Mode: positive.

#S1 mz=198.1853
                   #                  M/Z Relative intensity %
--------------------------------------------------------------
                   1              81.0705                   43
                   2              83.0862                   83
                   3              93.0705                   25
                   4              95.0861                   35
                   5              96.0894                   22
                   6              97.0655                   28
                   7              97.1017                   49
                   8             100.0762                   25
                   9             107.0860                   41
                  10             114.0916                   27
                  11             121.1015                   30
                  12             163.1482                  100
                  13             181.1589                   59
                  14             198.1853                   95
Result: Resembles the [M+H-H2O]+ spectrum of 3-hydroxylauric acid (CCCCCCCCCC(O)CC(=O)O, m/z 199.1693); the precursor differs by +HN -O. That gives C12H24NO+. Probably O replaced by NH (such as acid to amide); the site is not known. Treat the relationship as a lead only. Observed at 441 s.
Peaks:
- 81.0705 C6H9+
- 83.0862 C6H11+
- 93.0705 C7H9+
- 95.0861 C7H11+
- 97.0655 C6H9O+
- 97.1017 C7H13+
- 100.0762 C5H10NO+ (C7H14 lost)
- 107.0860 C8H11+ (C4H13NO lost)
- 114.0916 C6H12NO+ (C6H12 lost)
- 121.1015 C9H13+ (C3H11NO lost)
- 163.1482 C12H19+ (H2O + NH3 lost)
- 181.1589 C12H21O+ (NH3 lost)
- 198.1853 C12H24NO+ (precursor)

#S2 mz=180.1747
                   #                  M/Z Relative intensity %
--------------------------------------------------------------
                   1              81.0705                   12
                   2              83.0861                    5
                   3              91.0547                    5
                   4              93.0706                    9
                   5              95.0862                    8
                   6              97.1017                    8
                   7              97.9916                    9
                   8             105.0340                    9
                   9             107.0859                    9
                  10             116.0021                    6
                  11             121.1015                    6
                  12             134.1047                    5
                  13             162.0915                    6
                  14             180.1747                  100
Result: Composition C12H22N+; not identified further. May be an in-source fragment. Estimated probability 0.91. Observed at 441 s.
Peaks:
- 81.0705 C6H9+ (C6H13N lost)
- 83.0861 C6H11+ (C6H11N lost)
- 91.0547 C7H7+ (C5H15N lost)
- 93.0706 C7H9+ (C5H13N lost)
- 95.0862 C7H11+ (C5H11N lost)
- 97.1017 C7H13+ (C5H9N lost)
- 107.0859 C8H11+ (C4H11N lost)
- 121.1015 C9H13+ (C3H9N lost)
- 180.1747 C12H22N+ (precursor)

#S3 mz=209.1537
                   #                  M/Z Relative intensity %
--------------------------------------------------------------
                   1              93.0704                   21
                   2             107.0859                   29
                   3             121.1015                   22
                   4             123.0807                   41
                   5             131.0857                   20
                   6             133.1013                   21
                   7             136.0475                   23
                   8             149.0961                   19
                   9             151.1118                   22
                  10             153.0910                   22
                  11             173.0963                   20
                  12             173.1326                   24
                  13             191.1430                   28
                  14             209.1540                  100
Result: Composition C13H21O2+; not identified further. Estimated probability 1.00. Observed at 444 s.
Peaks:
- 93.0704 C7H9+
- 107.0859 C8H11+
- 121.1015 C9H13+ (C4H8O2 lost)
- 123.0807 C8H11O+ (C5H10O lost)
- 131.0857 C10H11+ (C3H10O2 lost)
- 133.1013 C10H13+ (C3H8O2 lost)
- 149.0961 C10H13O+ (C3H8O lost)
- 151.1118 C10H15O+ (C3H6O lost)
- 153.0910 C9H13O2+ (C4H8 lost)
- 173.1326 C13H17+ (2 H2O lost)
- 191.1430 C13H19O+ (H2O lost)
- 209.1540 C13H21O2+ (precursor)

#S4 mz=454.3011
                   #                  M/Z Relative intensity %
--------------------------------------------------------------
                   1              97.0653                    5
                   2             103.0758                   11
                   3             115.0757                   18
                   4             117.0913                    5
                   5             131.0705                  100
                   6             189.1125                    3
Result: Ion formula probably C21H44NO9+. Estimated probability 0.66. Observed at 445 s.
Peaks:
- 97.0653 C6H9O+
- 103.0758 C5H11O2+
- 115.0757 C6H11O2+
- 117.0913 C6H13O2+
- 131.0705 C6H11O3+

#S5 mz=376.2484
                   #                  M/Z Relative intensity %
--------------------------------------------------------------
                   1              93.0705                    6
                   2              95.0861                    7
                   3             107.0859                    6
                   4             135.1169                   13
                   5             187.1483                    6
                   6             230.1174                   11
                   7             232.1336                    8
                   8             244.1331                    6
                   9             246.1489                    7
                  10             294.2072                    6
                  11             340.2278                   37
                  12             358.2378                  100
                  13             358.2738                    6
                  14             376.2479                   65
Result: Composition C22H34NO4+; not identified further. Estimated probability 1.00. Observed at 446 s.
Peaks:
- 93.0705 C7H9+
- 95.0861 C7H11+
- 107.0859 C8H11+
- 135.1169 C10H15+
- 187.1483 C14H19+
- 230.1174 C14H16NO2+
- 232.1336 C14H18NO2+
- 244.1331 C15H18NO2+
- 246.1489 C15H20NO2+
- 294.2072 C17H28NO3+ (C5H6O lost)
- 340.2278 C22H30NO2+ (2 H2O lost)
- 358.2378 C22H32NO3+ (H2O lost)
- 376.2479 C22H34NO4+ (precursor)

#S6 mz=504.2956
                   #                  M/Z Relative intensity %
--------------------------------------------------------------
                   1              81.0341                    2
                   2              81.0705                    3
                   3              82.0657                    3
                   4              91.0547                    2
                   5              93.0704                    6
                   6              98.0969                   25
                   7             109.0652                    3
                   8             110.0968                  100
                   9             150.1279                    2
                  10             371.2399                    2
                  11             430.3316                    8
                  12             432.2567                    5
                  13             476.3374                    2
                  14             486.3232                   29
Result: Composition C28H42NO7+; not identified further. This ion alone may not settle the call. Estimated probability 0.92. Observed at 447 s.
Peaks:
- 93.0704 C7H9+
- 98.0969 C6H12N+
- 110.0968 C7H12N+

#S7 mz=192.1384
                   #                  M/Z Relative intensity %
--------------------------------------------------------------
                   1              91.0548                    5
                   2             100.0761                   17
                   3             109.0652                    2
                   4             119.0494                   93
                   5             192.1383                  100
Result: [M+H]+ of C12H17NO: DEET, CCN(CC)C(=O)c1cccc(C)c1, or an isomer much like it. Likely class: Benzene and substituted derivatives. Estimated probability 0.95. Observed at 447 s.
Chance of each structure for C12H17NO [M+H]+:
- DEET, CCN(CC)C(=O)c1cccc(C)c1: 0.47
- none of these: 0.53
Peaks:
- 91.0548 C7H7+
- 100.0761 C5H10NO+ (C7H8 lost)
- 119.0494 C8H7O+ (C4H11N lost)
- 192.1383 C12H18NO+ (precursor)

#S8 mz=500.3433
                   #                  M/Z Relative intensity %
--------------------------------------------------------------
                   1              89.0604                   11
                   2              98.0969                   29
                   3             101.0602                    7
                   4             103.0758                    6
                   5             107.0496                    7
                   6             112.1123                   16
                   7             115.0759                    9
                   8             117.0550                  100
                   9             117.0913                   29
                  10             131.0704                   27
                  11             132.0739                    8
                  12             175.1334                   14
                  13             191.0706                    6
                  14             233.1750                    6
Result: Composition C23H50NO10+; not identified further. Estimated probability 0.96. Observed at 451 s.
Peaks:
- 89.0604 C4H9O2+
- 101.0602 C5H9O2+
- 103.0758 C5H11O2+
- 107.0496 C7H7O+
- 115.0759 C6H11O2+
- 117.0550 C5H9O3+
- 117.0913 C6H13O2+
- 131.0704 C6H11O3+
- 175.1334 C9H19O3+
- 191.0706 C11H11O3+
- 233.1750 C12H25O4+

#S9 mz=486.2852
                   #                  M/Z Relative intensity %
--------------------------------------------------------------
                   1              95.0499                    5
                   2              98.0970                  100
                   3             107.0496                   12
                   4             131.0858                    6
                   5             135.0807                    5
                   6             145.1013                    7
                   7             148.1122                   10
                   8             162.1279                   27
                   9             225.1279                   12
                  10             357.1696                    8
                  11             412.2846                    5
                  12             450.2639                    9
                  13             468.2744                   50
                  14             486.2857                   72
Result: Composition C28H40NO6+; not identified further. Estimated probability 1.00. Observed at 454 s.
Peaks:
- 95.0499 C6H7O+
- 98.0970 C6H12N+
- 107.0496 C7H7O+
- 131.0858 C10H11+
- 135.0807 C9H11O+
- 145.1013 C11H13+
- 148.1122 C10H14N+
- 162.1279 C11H16N+
- 225.1279 C16H17O+
- 357.1696 C21H25O5+
- 412.2846 C26H38NO3+ (C2H2O3 lost)
- 450.2639 C28H36NO4+ (2 H2O lost)
- 468.2744 C28H38NO5+ (H2O lost)
- 486.2857 C28H40NO6+ (precursor)

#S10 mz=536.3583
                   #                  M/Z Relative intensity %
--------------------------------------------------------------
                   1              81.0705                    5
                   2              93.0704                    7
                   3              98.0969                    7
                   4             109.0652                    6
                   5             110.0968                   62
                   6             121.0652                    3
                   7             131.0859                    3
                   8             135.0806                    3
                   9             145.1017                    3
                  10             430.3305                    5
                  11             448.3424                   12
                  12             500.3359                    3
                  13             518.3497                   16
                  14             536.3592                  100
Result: Composition C30H50NO7+; not identified further. Estimated probability 0.99. Observed at 455 s.
Peaks:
- 81.0705 C6H9+
- 93.0704 C7H9+
- 98.0969 C6H12N+
- 109.0652 C7H9O+
- 110.0968 C7H12N+
- 121.0652 C8H9O+
- 131.0859 C10H11+
- 135.0806 C9H11O+
- 145.1017 C11H13+
- 448.3424 C27H46NO4+ (C3H4O3 lost)
- 518.3497 C30H48NO6+ (H2O lost)
- 536.3592 C30H50NO7+ (precursor)

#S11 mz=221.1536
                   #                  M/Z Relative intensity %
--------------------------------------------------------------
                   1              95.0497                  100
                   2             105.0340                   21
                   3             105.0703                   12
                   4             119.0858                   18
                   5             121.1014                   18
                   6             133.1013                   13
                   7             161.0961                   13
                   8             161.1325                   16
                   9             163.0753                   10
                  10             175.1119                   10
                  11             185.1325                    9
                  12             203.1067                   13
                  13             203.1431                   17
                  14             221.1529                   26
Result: Composition C14H21O2+; not identified further. Estimated probability 1.00. Observed at 456 s.
Peaks:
- 95.0497 C6H7O+
- 105.0340 C7H5O+
- 105.0703 C8H9+
- 119.0858 C9H11+
- 121.1014 C9H13+
- 133.1013 C10H13+ (C4H8O2 lost)
- 161.0961 C11H13O+ (C3H8O lost)
- 161.1325 C12H17+ (C2H4O2 lost)
- 163.0753 C10H11O2+ (C4H10 lost)
- 175.1119 C12H15O+ (C2H6O lost)
- 185.1325 C14H17+ (2 H2O lost)
- 203.1431 C14H19O+ (H2O lost)
- 221.1529 C14H21O2+ (precursor)

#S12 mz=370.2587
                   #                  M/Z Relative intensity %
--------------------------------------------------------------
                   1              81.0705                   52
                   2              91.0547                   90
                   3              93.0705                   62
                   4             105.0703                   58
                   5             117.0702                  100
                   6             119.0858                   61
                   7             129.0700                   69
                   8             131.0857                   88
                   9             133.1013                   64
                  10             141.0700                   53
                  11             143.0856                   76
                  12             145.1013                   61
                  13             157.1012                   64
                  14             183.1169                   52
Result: Composition C20H36NO5+; not identified further. Estimated probability 1.00. Observed at 457 s.
Peaks:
- 81.0705 C6H9+
- 91.0547 C7H7+
- 93.0705 C7H9+
- 105.0703 C8H9+
- 117.0702 C9H9+
- 119.0858 C9H11+
- 129.0700 C10H9+
- 131.0857 C10H11+
- 133.1013 C10H13+
- 141.0700 C11H9+
- 143.0856 C11H11+
- 145.1013 C11H13+
- 157.1012 C12H13+
- 183.1169 C14H15+

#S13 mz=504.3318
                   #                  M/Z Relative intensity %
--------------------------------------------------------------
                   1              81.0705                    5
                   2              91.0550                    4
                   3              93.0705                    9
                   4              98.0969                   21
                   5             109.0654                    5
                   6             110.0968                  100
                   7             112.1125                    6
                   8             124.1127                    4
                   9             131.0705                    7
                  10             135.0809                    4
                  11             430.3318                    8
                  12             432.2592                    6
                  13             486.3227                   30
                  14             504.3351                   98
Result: Composition C29H46NO6+; not identified further. Estimated probability 1.00. Observed at 458 s.
Peaks:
- 81.0705 C6H9+
- 93.0705 C7H9+
- 98.0969 C6H12N+
- 109.0654 C7H9O+
- 110.0968 C7H12N+
- 112.1125 C7H14N+
- 131.0705 C6H11O3+
- 430.3318 C27H44NO3+ (C2H2O3 lost)
- 486.3227 C29H44NO5+ (H2O lost)
- 504.3351 C29H46NO6+ (precursor)

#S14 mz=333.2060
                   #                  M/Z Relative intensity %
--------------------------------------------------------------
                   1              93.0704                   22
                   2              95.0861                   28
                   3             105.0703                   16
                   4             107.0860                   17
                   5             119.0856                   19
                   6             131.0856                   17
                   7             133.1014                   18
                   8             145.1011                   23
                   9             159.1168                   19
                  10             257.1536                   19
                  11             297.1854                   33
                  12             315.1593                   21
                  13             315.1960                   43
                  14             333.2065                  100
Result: Composition C20H29O4+; not identified further. Estimated probability 1.00. Observed at 459 s.
Chance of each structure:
- Andrographolide, C=C1CCC2C(C)(CO)C(O)CCC2(C)C1CC=C1C(=O)OCC1O as [M+H-H2O]+: 0.12
- CC(C)(O)c1ccc2c(c1)C(O)CC1C(C)(C(=O)O)CCCC21C as [M+H]+: 0.04
- none of these: 0.84
Peaks:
- 93.0704 C7H9+
- 95.0861 C7H11+
- 105.0703 C8H9+
- 107.0860 C8H11+
- 119.0856 C9H11+
- 131.0856 C10H11+
- 133.1014 C10H13+
- 145.1011 C11H13+
- 159.1168 C12H15+
- 257.1536 C17H21O2+ (C3H8O2 lost)
- 297.1854 C20H25O2+ (2 H2O lost)
- 315.1960 C20H27O3+ (H2O lost)
- 333.2065 C20H29O4+ (precursor)

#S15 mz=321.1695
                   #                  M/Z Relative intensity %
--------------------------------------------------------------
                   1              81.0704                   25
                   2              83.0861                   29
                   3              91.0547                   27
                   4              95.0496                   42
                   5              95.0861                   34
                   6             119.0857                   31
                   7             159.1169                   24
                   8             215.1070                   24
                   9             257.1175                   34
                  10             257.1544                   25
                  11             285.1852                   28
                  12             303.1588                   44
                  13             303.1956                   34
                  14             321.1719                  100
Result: Likely formula C18H24O5 ([M+H]+, ion C18H25O5+). Estimated probability 0.88. Observed at 460 s.
Peaks:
- 81.0704 C6H9+
- 83.0861 C6H11+
- 91.0547 C7H7+
- 95.0496 C6H7O+
- 95.0861 C7H11+
- 119.0857 C9H11+
- 159.1169 C12H15+
- 215.1070 C14H15O2+
- 257.1175 C16H17O3+ (C2H8O2 lost)
- 257.1544 C17H21O2+ (CH2O2 + H2O lost)
- 303.1588 C18H23O4+ (H2O lost)
- 321.1719 C18H25O5+ (precursor)

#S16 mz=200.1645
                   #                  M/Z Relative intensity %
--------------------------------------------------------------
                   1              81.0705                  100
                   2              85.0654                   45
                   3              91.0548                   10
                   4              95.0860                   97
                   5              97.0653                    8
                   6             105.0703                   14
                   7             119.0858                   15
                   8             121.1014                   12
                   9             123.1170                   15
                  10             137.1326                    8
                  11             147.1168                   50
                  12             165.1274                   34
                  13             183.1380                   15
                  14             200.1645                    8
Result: Composition C11H22NO2+; not identified further. Estimated probability 0.96. Observed at 461 s.
Peaks:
- 81.0705 C6H9+
- 85.0654 C5H9O+
- 91.0548 C7H7+
- 95.0860 C7H11+
- 97.0653 C6H9O+
- 105.0703 C8H9+ (C3H13NO2 lost)
- 119.0858 C9H11+ (C2H11NO2 lost)
- 121.1014 C9H13+ (C2H9NO2 lost)
- 123.1170 C9H15+ (C2H7NO2 lost)
- 137.1326 C10H17+ (CH5NO2 lost)
- 147.1168 C11H15+ (2 H2O + NH3 lost)
- 165.1274 C11H17O+ (H2O + NH3 lost)
- 183.1380 C11H19O2+ (NH3 lost)
- 200.1645 C11H22NO2+ (precursor)

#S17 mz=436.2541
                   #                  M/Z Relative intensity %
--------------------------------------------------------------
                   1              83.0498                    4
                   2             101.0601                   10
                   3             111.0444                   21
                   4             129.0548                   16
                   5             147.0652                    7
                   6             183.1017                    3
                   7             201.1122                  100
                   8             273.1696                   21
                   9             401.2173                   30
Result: Composition C20H38NO9+; not identified further. Likely class: Hydroxy acids and derivatives. Estimated probability 1.00. Observed at 462 s.
Peaks:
- 101.0601 C5H9O2+
- 111.0444 C6H7O2+
- 129.0548 C6H9O3+
- 147.0652 C6H11O4+
- 201.1122 C10H17O4+
- 273.1696 C14H25O5+
- 401.2173 C20H33O8+ (H2O + NH3 lost)

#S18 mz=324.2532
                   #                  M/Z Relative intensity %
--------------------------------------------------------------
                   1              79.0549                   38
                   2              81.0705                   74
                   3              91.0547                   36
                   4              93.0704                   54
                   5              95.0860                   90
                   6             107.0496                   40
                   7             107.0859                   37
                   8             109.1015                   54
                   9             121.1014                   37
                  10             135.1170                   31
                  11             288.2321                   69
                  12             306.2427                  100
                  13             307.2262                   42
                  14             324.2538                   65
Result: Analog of rosiptor (C=C1CCC2C(CN)C(C3(C)CCC(O)CC3CO)CCC12C); mass difference +1.9793, +O -CH2. Ion C19H34NO3+, neutral C19H33NO3. Treat the relationship as a lead only. Observed at 462 s.
Peaks:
- 79.0549 C6H7+
- 81.0705 C6H9+
- 91.0547 C7H7+
- 93.0704 C7H9+
- 95.0860 C7H11+
- 107.0496 C7H7O+
- 107.0859 C8H11+
- 109.1015 C8H13+
- 121.1014 C9H13+
- 135.1170 C10H15+
- 288.2321 C19H30NO+ (2 H2O lost)
- 306.2427 C19H32NO2+ (H2O lost)
- 324.2538 C19H34NO3+ (precursor)

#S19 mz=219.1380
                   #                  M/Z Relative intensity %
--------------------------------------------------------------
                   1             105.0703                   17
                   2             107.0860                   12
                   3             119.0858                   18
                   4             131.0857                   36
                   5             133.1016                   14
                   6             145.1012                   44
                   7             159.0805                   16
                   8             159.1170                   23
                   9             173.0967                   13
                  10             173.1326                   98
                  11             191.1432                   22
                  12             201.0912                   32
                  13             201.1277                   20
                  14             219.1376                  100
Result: Composition C14H19O2+; not identified further. Estimated probability 1.00. Observed at 466 s.
Peaks:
- 105.0703 C8H9+
- 107.0860 C8H11+
- 119.0858 C9H11+
- 131.0857 C10H11+ (C4H8O2 lost)
- 133.1016 C10H13+ (C4H6O2 lost)
- 145.1012 C11H13+ (C3H6O2 lost)
- 159.0805 C11H11O+ (C3H8O lost)
- 159.1170 C12H15+ (C2H4O2 lost)
- 173.0967 C12H13O+ (C2H6O lost)
- 173.1326 C13H17+ (CH2O2 lost)
- 191.1432 C13H19O+ (CO lost)
- 201.1277 C14H17O+ (H2O lost)
- 219.1376 C14H19O2+ (precursor)

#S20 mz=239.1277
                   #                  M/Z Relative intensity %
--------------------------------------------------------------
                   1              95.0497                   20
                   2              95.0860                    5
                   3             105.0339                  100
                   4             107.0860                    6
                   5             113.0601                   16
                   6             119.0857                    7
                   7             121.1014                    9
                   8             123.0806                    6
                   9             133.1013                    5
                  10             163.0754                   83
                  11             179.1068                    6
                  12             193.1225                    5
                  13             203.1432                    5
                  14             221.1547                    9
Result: Likely formula C13H18O4 ([M+H]+, ion C13H19O4+). Likely class: Benzene and substituted derivatives. Estimated probability 0.96. Observed at 467 s.
Peaks:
- 95.0497 C6H7O+
- 95.0860 C7H11+
- 105.0339 C7H5O+
- 107.0860 C8H11+
- 113.0601 C6H9O2+
- 119.0857 C9H11+
- 121.1014 C9H13+
- 123.0806 C8H11O+
- 133.1013 C10H13+
- 163.0754 C10H11O2+ (C3H8O2 lost)
- 179.1068 C11H15O2+ (C2H4O2 lost)
- 193.1225 C12H17O2+ (CH2O2 lost)

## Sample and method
Source given for the study: environmental samples
Instrument: Q Exactive
Preparation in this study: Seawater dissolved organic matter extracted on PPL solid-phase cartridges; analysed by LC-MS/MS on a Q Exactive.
Setting: coastal survey (SMART)
Material: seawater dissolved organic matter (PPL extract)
Extract: PPL solid phase extraction
Project: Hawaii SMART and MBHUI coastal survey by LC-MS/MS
Keywords: DOM, Hawaii, Non-targeted LC-MS/MS
Accession: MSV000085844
